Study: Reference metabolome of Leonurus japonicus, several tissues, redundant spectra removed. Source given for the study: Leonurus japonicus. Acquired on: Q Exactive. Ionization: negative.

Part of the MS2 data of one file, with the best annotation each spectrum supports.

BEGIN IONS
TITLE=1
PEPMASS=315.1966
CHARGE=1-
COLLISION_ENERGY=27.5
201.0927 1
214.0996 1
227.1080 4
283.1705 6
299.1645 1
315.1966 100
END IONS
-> Composition C20H27O3-; not identified further. Confidence 1.00.
Assigned peaks: m/z 201.0927 C13H13O2-; m/z 214.0996 C14H14O2-•; m/z 227.1080 C15H15O2- (loss of C5H12O); m/z 283.1705 C19H23O2- (loss of CH4O); m/z 315.1966 precursor

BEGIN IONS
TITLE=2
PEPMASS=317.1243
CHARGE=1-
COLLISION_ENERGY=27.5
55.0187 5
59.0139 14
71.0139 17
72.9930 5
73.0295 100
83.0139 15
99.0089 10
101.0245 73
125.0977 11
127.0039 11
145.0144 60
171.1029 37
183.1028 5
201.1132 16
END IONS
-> Composition C14H21O8-; not identified further. Confidence 0.99.
Assigned peaks: m/z 55.0187 C3H3O-; m/z 59.0139 C2H3O2-; m/z 71.0139 C3H3O2-; m/z 72.9930 C2HO3-; m/z 73.0295 C3H5O2-; m/z 83.0139 C4H3O2-; m/z 99.0089 C4H3O3-; m/z 101.0245 C4H5O3-; m/z 125.0977 C8H13O-; m/z 127.0039 C5H3O4-; m/z 145.0144 C5H5O5-; m/z 171.1029 C9H15O3-; m/z 183.1028 C10H15O3-; m/z 201.1132 C10H17O4-

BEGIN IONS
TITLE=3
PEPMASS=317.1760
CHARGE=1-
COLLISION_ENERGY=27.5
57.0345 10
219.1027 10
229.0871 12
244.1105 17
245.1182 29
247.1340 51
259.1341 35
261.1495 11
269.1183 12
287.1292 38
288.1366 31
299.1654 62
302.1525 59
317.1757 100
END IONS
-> Ion C19H25O4-, likely [M-H]- of C19H26O4; structure open. Confidence 0.99.
Assigned peaks: m/z 57.0345 C3H5O-; m/z 219.1027 C13H15O3- (loss of C6H10O); m/z 229.0871 C14H13O3- (loss of C5H12O); m/z 244.1105 C15H16O3-•; m/z 245.1182 C15H17O3- (loss of C4H8O); m/z 247.1340 C15H19O3- (loss of C4H6O); m/z 259.1341 C16H19O3- (loss of C3H6O); m/z 261.1495 C16H21O3- (loss of C3H4O); m/z 269.1183 C17H17O3- (loss of C2H8O); m/z 287.1292 C17H19O4- (loss of C2H6); m/z 288.1366 C17H20O4-•; m/z 299.1654 C19H23O3- (loss of H2O); m/z 302.1525 C18H22O4-•; m/z 317.1757 precursor

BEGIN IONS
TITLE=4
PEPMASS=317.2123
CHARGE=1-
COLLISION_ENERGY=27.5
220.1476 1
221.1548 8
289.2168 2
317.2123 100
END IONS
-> Composition C20H29O3-; not identified further. Confidence 1.00.
Assigned peaks: m/z 220.1476 C14H20O2-•; m/z 221.1548 C14H21O2- (loss of C6H8O); m/z 289.2168 C19H29O2- (loss of CO); m/z 317.2123 precursor

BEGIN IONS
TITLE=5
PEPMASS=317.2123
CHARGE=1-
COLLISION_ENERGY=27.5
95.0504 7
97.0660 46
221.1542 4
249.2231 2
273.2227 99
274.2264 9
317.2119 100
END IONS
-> Composition C20H29O3-; not identified further. Confidence 1.00.
Assigned peaks: m/z 95.0504 C6H7O-; m/z 97.0660 C6H9O-; m/z 273.2227 C19H29O- (loss of CO2); m/z 317.2119 precursor
